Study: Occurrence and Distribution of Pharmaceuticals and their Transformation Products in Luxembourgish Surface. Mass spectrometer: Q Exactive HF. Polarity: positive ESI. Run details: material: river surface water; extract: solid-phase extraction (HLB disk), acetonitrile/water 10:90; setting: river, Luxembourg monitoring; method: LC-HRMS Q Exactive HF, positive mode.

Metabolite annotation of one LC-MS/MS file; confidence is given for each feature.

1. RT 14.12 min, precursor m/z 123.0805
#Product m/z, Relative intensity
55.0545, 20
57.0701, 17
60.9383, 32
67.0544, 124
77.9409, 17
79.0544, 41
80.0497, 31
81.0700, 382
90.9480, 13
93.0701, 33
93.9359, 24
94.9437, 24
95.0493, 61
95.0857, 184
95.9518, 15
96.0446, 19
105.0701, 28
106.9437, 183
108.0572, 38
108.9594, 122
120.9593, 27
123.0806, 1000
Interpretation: Likely formula C8H10O ([M+H]+, ion C8H11O+). Likely class: Phenols.
Structure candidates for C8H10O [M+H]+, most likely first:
  3,4-Xylenol, Cc1ccc(O)cc1C: 0.06
  2-Methylbenzyl alcohol, Cc1ccccc1CO: 0.04
  2,4-dimethylphenol, Cc1ccc(O)c(C)c1: 0.04
  4-Ethylphenol, CCc1ccc(O)cc1: 0.04
  2,6-Xylenol, Cc1cccc(C)c1O: 0.04
  something else: 0.78
Assigned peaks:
  123.0806: precursor
  108.0572: C7H8O+•
  105.0701: C8H9+
  95.0857: C7H11+
  95.0493: C6H7O+
  93.0701: C7H9+
  81.0700: C6H9+
  79.0544: C6H7+
  67.0544: C5H7+
  57.0701: C4H9+
  55.0545: C4H7+

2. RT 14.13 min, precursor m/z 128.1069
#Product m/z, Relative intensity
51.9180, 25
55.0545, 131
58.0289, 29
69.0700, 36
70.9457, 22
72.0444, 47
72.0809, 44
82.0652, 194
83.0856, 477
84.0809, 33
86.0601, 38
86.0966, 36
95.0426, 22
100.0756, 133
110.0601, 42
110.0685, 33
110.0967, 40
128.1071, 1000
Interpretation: Ion formula C7H14NO+; adduct and structure open.
Structure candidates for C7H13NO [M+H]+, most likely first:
  N-Cyclohexylformamide, O=CNC1CCCCC1: 0.21
  something else: 0.79
Assigned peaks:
  128.1071: precursor
  110.0967: C7H12N+
  100.0756: C5H10NO+
  86.0966: C5H12N+
  86.0601: C4H8NO+
  84.0809: C5H10N+
  83.0856: C6H11+
  82.0652: C5H8N+
  72.0809: C4H10N+
  72.0444: C3H6NO+
  69.0700: C5H9+
  58.0289: C2H4NO+
  55.0545: C4H7+

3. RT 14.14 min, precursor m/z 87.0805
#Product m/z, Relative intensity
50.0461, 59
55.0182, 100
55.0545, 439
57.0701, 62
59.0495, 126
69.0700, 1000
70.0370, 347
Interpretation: Likely formula C5H10O ([M+H]+, ion C5H11O+). Likely class: Organooxygen compounds.
Structure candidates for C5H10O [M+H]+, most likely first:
  Pentanal, CCCCC=O: 0.37
  Isovaleraldehyde, CC(C)CC=O: 0.07
  2-methylbutanal, CCC(C)C=O: 0.06
  2-methyl-3-buten-2-ol, C=CC(C)(C)O: 0.05
  something else: 0.45
Assigned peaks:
  69.0700: C5H9+
  59.0495: C3H7O+
  57.0701: C4H9+
  55.0545: C4H7+

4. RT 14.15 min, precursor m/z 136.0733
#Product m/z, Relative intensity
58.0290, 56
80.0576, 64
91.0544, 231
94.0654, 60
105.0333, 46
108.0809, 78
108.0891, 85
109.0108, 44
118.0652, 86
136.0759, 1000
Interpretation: Ion formula C8H10NO+; adduct and structure open.
Assigned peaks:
  136.0759: precursor
  118.0652: C8H8N+
  108.0809: C7H10N+
  105.0333: C7H5O+
  94.0654: C6H8N+
  91.0544: C7H7+
  58.0290: C2H4NO+

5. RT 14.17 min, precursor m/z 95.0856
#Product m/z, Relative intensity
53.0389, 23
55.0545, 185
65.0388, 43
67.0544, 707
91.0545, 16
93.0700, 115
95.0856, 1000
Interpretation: Ion formula C7H11+; adduct and structure open.
Assigned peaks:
  95.0856: precursor
  67.0544: C5H7+
  65.0388: C5H5+
  55.0545: C4H7+

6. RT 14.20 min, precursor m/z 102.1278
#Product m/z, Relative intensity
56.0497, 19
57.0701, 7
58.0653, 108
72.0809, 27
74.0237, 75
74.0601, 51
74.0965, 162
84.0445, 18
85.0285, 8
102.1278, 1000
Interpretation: Likely formula C6H15N ([M+H]+, ion C6H16N+).
Structure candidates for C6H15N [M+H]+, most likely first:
  Triethylamine, CCN(CC)CC: 0.57
  hexylamine, CCCCCCN: 0.04
  something else: 0.39
Assigned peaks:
  102.1278: precursor
  74.0965: C4H12N+
  72.0809: C4H10N+
  58.0653: C3H8N+
  57.0701: C4H9+

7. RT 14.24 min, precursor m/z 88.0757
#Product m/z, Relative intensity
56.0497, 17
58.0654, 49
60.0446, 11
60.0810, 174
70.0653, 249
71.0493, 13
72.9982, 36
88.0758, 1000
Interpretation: Likely formula C4H9NO ([M+H]+, ion C4H10NO+).
Structure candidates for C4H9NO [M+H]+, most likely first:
  2-methylazetidin-2-ol, CC1(O)CCN1: 0.04
  3-aminobut-3-en-2-ol, C=C(N)C(C)O: 0.04
  1-imino-2-methylpropan-2-ol, CC(C)(O)C=N: 0.03
  something else: 0.89
Assigned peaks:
  88.0758: precursor
  71.0493: C4H7O+
  70.0653: C4H8N+
  60.0810: C3H10N+
  60.0446: C2H6NO+
  58.0654: C3H8N+
  56.0497: C3H6N+

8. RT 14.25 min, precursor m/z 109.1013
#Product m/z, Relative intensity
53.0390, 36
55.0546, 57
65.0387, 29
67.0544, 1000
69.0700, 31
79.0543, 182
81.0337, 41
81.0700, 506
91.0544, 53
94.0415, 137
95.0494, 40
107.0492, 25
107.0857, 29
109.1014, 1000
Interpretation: Ion formula C8H13+; adduct and structure open.
Assigned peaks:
  109.1014: precursor
  81.0700: C6H9+
  79.0543: C6H7+
  67.0544: C5H7+
  55.0546: C4H7+

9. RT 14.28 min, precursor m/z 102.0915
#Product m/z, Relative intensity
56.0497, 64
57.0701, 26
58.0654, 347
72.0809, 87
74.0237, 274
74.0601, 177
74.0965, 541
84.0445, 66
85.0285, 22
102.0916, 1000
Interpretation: Ion formula C5H12NO+; adduct and structure open.
Assigned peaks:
  102.0916: precursor
  74.0965: C4H12N+
  74.0601: C3H8NO+
  72.0809: C4H10N+
  58.0654: C3H8N+
  57.0701: C4H9+
  56.0497: C3H6N+

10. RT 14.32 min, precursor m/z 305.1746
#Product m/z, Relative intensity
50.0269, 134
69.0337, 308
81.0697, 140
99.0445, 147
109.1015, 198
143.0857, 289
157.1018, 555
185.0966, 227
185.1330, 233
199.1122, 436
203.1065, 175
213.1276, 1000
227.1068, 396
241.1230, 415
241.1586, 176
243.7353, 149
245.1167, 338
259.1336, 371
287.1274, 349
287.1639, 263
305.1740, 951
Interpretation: Ion formula C18H25O4+; adduct and structure open.
Assigned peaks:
  305.1740: precursor
  287.1639: C18H23O3+
  259.1336: C16H19O3+
  245.1167: C15H17O3+
  241.1586: C17H21O+
  241.1230: C16H17O2+
  227.1068: C15H15O2+
  213.1276: C15H17O+
  203.1065: C13H15O2+
  199.1122: C14H15O+
  185.1330: C14H17+
  185.0966: C13H13O+
  157.1018: C12H13+
  143.0857: C11H11+
  109.1015: C8H13+
  99.0445: C5H7O2+
  81.0697: C6H9+
  69.0337: C4H5O+

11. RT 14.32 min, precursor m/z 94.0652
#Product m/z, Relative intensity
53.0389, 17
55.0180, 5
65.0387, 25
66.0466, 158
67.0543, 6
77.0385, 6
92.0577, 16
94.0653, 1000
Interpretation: Ion formula C6H8N+; adduct and structure open. Likely class: Benzene and substituted derivatives.
Assigned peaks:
  94.0653: precursor
  65.0387: C5H5+
  53.0389: C4H5+

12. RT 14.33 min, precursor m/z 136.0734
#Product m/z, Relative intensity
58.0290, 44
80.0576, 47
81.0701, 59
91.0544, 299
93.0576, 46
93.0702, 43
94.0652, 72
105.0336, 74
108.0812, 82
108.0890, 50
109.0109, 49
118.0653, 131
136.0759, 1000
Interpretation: Ion formula C8H10NO+; adduct and structure open.
Assigned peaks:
  136.0759: precursor
  118.0653: C8H8N+
  108.0812: C7H10N+
  105.0336: C7H5O+
  94.0652: C6H8N+
  93.0702: C7H9+
  91.0544: C7H7+
  81.0701: C6H9+
  58.0290: C2H4NO+

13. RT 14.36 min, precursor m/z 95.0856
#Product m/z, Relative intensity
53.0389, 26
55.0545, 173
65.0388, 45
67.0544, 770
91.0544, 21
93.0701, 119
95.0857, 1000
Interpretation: Ion formula C7H11+; adduct and structure open.
Assigned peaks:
  95.0857: precursor
  67.0544: C5H7+
  65.0388: C5H5+
  55.0545: C4H7+

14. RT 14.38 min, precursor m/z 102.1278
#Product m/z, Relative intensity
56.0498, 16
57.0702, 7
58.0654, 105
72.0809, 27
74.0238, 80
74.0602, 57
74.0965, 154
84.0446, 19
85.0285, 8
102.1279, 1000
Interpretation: Likely formula C6H15N ([M+H]+, ion C6H16N+). Likely class: Organonitrogen compounds.
Structure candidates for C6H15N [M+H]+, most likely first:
  Triethylamine, CCN(CC)CC: 0.57
  hexylamine, CCCCCCN: 0.04
  something else: 0.39
Assigned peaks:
  102.1279: precursor
  74.0965: C4H12N+
  72.0809: C4H10N+
  58.0654: C3H8N+
  57.0702: C4H9+

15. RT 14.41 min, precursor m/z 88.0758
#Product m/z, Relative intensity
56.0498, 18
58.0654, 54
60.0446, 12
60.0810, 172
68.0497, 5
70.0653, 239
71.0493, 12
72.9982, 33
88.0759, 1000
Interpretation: Likely formula C4H9NO ([M+H]+, ion C4H10NO+).
Structure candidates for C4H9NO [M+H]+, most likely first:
  2-methylazetidin-2-ol, CC1(O)CCN1: 0.04
  3-aminobut-3-en-2-ol, C=C(N)C(C)O: 0.04
  1-imino-2-methylpropan-2-ol, CC(C)(O)C=N: 0.03
  something else: 0.89
Assigned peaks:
  88.0759: precursor
  71.0493: C4H7O+
  70.0653: C4H8N+
  60.0810: C3H10N+
  60.0446: C2H6NO+
  58.0654: C3H8N+
  56.0498: C3H6N+

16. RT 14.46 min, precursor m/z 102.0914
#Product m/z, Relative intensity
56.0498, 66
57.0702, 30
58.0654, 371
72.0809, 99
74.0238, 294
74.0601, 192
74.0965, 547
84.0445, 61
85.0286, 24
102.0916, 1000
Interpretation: Ion formula C5H12NO+; adduct and structure open.
Assigned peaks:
  102.0916: precursor
  74.0965: C4H12N+
  74.0601: C3H8NO+
  72.0809: C4H10N+
  58.0654: C3H8N+
  57.0702: C4H9+
  56.0498: C3H6N+

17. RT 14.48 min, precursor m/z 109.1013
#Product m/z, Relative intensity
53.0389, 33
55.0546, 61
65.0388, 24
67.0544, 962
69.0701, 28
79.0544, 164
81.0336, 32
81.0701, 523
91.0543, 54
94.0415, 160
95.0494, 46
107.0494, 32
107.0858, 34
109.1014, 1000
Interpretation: Ion formula C8H13+; adduct and structure open.
Assigned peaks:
  109.1014: precursor
  81.0701: C6H9+
  79.0544: C6H7+
  67.0544: C5H7+
  55.0546: C4H7+

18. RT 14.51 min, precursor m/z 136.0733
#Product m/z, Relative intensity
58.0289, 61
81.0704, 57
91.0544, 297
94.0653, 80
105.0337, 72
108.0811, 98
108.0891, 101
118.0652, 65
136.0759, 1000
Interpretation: Ion formula C8H10NO+; adduct and structure open.
Assigned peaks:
  136.0759: precursor
  118.0652: C8H8N+
  108.0811: C7H10N+
  105.0337: C7H5O+
  94.0653: C6H8N+
  91.0544: C7H7+
  81.0704: C6H9+
  58.0289: C2H4NO+

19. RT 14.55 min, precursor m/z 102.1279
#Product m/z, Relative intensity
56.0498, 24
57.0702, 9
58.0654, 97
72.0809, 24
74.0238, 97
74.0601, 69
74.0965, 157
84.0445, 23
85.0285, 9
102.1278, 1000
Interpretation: Likely formula C6H15N ([M+H]+, ion C6H16N+).
Structure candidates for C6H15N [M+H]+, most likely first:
  Triethylamine, CCN(CC)CC: 0.57
  hexylamine, CCCCCCN: 0.04
  something else: 0.39
Assigned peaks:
  102.1278: precursor
  74.0965: C4H12N+
  72.0809: C4H10N+
  58.0654: C3H8N+
  57.0702: C4H9+

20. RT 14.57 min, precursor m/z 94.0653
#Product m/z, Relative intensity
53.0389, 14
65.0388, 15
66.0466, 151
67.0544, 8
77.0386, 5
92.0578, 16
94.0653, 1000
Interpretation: Ion formula C6H8N+; adduct and structure open.
Assigned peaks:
  94.0653: precursor
  67.0544: C5H7+
  65.0388: C5H5+
  53.0389: C4H5+

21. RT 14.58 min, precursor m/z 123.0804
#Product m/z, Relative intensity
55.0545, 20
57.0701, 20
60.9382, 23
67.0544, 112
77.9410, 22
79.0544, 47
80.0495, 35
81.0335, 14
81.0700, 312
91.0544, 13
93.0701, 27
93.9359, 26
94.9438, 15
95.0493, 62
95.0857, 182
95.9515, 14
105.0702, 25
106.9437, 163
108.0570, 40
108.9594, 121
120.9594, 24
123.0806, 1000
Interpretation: Likely formula C8H10O ([M+H]+, ion C8H11O+).
Structure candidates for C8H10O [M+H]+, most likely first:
  3,4-Xylenol, Cc1ccc(O)cc1C: 0.06
  2-Methylbenzyl alcohol, Cc1ccccc1CO: 0.04
  2,4-dimethylphenol, Cc1ccc(O)c(C)c1: 0.04
  4-Ethylphenol, CCc1ccc(O)cc1: 0.04
  2,6-Xylenol, Cc1cccc(C)c1O: 0.04
  something else: 0.78
Assigned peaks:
  123.0806: precursor
  108.0570: C7H8O+•
  105.0702: C8H9+
  95.0857: C7H11+
  95.0493: C6H7O+
  93.0701: C7H9+
  91.0544: C7H7+
  81.0700: C6H9+
  81.0335: C5H5O+
  79.0544: C6H7+
  67.0544: C5H7+
  57.0701: C4H9+
  55.0545: C4H7+

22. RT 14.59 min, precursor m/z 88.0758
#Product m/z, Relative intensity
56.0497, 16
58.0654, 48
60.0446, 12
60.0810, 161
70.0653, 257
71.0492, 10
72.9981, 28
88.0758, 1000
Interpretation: Likely formula C4H9NO ([M+H]+, ion C4H10NO+).
Structure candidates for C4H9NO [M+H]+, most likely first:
  2-methylazetidin-2-ol, CC1(O)CCN1: 0.04
  3-aminobut-3-en-2-ol, C=C(N)C(C)O: 0.04
  1-imino-2-methylpropan-2-ol, CC(C)(O)C=N: 0.03
  something else: 0.89
Assigned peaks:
  88.0758: precursor
  70.0653: C4H8N+
  60.0810: C3H10N+
  60.0446: C2H6NO+
  58.0654: C3H8N+
  56.0497: C3H6N+

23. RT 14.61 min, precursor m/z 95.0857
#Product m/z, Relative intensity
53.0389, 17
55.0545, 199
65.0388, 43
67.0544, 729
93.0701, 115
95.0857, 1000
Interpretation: Ion formula C7H11+; adduct and structure open.
Assigned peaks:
  95.0857: precursor
  67.0544: C5H7+
  65.0388: C5H5+
  55.0545: C4H7+

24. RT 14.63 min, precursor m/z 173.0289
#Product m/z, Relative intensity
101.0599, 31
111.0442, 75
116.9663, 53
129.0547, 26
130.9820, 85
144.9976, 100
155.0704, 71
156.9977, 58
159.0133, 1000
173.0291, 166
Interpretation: Unknown.

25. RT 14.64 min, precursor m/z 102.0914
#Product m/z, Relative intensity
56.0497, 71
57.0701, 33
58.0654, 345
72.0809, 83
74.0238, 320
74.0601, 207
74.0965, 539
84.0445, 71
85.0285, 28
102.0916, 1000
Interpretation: Ion formula C5H12NO+; adduct and structure open.
Assigned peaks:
  102.0916: precursor
  74.0965: C4H12N+
  74.0601: C3H8NO+
  72.0809: C4H10N+
  58.0654: C3H8N+
  57.0701: C4H9+
  56.0497: C3H6N+
